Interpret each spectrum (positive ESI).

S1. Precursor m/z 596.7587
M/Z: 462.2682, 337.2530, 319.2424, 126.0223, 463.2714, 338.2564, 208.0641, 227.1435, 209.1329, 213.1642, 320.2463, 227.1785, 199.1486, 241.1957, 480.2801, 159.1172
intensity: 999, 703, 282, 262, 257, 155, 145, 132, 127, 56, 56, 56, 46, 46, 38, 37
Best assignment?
Unassigned. tR 1111 s.

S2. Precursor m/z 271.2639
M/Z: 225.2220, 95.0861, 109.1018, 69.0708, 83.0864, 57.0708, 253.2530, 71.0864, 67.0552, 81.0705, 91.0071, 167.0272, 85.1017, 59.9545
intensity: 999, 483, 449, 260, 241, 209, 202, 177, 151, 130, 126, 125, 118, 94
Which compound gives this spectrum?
Ion C17H35O2+, likely [M+H]+ of C17H34O2; structure open. tR 1124 s.
Assigned peaks: 253.2530 C17H33O+ loss of H2O | 225.2220 C15H29O+ loss of C2H6O | 109.1018 C8H13+ | 95.0861 C7H11+ | 85.1017 C6H13+ | 83.0864 C6H11+ | 81.0705 C6H9+ | 71.0864 C5H11+ | 69.0708 C5H9+ | 67.0552 C5H7+ | 57.0708 C4H9+

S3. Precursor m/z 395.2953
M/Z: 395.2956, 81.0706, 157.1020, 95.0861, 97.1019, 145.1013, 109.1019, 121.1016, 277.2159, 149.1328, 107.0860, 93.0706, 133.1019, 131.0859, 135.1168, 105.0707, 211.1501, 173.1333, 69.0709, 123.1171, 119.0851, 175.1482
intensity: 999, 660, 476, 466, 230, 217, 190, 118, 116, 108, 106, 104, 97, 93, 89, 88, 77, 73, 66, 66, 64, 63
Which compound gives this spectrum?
Ion formula C27H39O2+; adduct and structure open. tR 1126 s.
Assigned peaks: 395.2956 C27H39O2+ precursor | 211.1501 C16H19+ | 175.1482 C13H19+ | 173.1333 C13H17+ | 157.1020 C12H13+ | 149.1328 C11H17+ | 145.1013 C11H13+ | 135.1168 C10H15+ | 133.1019 C10H13+ | 131.0859 C10H11+ | 123.1171 C9H15+ | 121.1016 C9H13+ | 119.0851 C9H11+ | 109.1019 C8H13+ | 107.0860 C8H11+ | 105.0707 C8H9+ | 97.1019 C7H13+ | 95.0861 C7H11+ | 93.0706 C7H9+ | 81.0706 C6H9+ | 69.0709 C5H9+

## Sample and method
Source: Mus musculus
Mass spectrometer: Q-Exactive
Preparation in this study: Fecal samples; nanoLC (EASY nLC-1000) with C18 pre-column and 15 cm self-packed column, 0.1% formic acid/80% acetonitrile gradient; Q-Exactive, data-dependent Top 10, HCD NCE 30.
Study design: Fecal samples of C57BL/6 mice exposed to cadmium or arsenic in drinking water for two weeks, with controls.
Sample: time: 2 weeks exposure; material: feces; strain: C57BL/6; method: nanoLC Q-Exactive positive DDA; medium: drinking water
Project: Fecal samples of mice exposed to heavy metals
